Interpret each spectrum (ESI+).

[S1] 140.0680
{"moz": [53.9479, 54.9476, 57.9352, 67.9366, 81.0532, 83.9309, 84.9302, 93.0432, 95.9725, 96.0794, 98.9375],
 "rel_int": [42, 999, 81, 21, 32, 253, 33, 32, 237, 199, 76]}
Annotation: Not annotated.

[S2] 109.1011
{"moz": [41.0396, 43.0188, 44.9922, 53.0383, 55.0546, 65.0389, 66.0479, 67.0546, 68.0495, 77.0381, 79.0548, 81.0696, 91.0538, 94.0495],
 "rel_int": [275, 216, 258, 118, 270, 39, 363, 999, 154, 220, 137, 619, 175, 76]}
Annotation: Ion formula C8H13+; adduct and structure open.
Annotated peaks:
81.0696 = C6H9+ (C2H4 lost)
79.0548 = C6H7+ (C2H6 lost)
67.0546 = C5H7+ (C3H6 lost)
55.0546 = C4H7+ (C4H6 lost)
53.0383 = C4H5+ (C4H8 lost)
41.0396 = C3H5+ (C5H8 lost)

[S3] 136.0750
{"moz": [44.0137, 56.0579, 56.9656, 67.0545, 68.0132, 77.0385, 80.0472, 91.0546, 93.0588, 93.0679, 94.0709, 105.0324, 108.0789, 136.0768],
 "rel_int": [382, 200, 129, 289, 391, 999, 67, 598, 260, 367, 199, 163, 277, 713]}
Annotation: Ion formula C8H10NO+; adduct and structure open.
Annotated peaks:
136.0768 = precursor
105.0324 = C7H5O+ (CH5N lost)
91.0546 = C7H7+ (CH3NO lost)
77.0385 = C6H5+ (C2H5NO lost)
68.0132 = C3H2NO+ (C5H8 lost)
67.0545 = C5H7+ (C3H3NO lost)
44.0137 = CH2NO+ (C7H8 lost)

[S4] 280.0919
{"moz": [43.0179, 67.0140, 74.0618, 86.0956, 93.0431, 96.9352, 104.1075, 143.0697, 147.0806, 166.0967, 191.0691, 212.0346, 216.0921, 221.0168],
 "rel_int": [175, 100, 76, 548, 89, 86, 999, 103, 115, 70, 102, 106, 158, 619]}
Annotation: Glycero-3-phosphocholine, C[N+](C)(C)CCOP(=O)([O-])OCC(O)CO; C8H20NO6P, [M+Na]+. No standard was run. Class: Glycerophospholipids.
Chance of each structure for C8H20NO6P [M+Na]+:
Glycero-3-phosphocholine, C[N+](C)(C)CCOP(=O)([O-])OCC(O)CO (0.92)
other (0.08)
Annotated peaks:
221.0168 = C5H11NaO6P+ (piece *CCOP(=O)([O-])OCC(O)CO)
143.0697 = C7H11O3+
104.1075 = C5H14NO+ choline
86.0956 = C5H12N+
67.0140 = C2H4NaO+
43.0179 = C2H3O+

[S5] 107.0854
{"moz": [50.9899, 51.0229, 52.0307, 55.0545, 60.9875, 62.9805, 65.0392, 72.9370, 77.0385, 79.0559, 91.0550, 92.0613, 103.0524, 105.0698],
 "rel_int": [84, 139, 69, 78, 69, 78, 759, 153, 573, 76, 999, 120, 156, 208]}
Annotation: Ion formula C8H11+; adduct and structure open.
Annotated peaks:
91.0550 = C7H7+ (CH4 lost)
77.0385 = C6H5+ (C2H6 lost)
65.0392 = C5H5+ (C3H6 lost)
55.0545 = C4H7+ (C4H4 lost)
51.0229 = C4H3+ (C4H8 lost)

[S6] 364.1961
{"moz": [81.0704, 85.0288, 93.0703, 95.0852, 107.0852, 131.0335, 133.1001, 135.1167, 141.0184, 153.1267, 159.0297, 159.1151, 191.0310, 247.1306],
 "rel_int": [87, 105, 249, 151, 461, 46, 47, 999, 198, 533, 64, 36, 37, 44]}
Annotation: Ion C16H30NO8+, likely [M+NH4]+ of C16H26O8; structure open. Class: Organooxygen compounds.
Annotated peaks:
247.1306 = C15H19O3+
159.0297 = C6H7O5+
153.1267 = C10H17O+
141.0184 = C6H5O4+
135.1167 = C10H15+
133.1001 = C10H13+
131.0335 = C5H7O4+
107.0852 = C8H11+
95.0852 = C7H11+
93.0703 = C7H9+
85.0288 = C4H5O2+
81.0704 = C6H9+

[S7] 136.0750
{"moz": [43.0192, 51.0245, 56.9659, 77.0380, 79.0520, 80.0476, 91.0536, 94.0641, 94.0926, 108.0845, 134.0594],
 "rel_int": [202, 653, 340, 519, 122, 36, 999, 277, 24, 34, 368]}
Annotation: Ion formula C8H10NO+; adduct and structure open.
Annotated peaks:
94.0641 = C6H8N+ (C2H2O lost)
91.0536 = C7H7+ (CH3NO lost)
77.0380 = C6H5+ (C2H5NO lost)

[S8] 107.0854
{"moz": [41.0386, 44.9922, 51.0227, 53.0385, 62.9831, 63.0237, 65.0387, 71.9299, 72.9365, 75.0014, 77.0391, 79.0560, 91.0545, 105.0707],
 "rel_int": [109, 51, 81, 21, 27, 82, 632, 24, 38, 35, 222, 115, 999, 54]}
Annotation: Ion formula C8H11+; adduct and structure open.
Annotated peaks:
91.0545 = C7H7+ (CH4 lost)
77.0391 = C6H5+ (C2H6 lost)
65.0387 = C5H5+ (C3H6 lost)
63.0237 = C5H3+ (C3H8 lost)
51.0227 = C4H3+ (C4H8 lost)
41.0386 = C3H5+ (C5H6 lost)

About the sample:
Organism or sample type: Homo sapiens
Mass spectrometer: 6545 Q-TOF LC/MS
Title: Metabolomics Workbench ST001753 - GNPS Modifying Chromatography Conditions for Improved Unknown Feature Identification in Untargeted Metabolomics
Keywords: GNPS
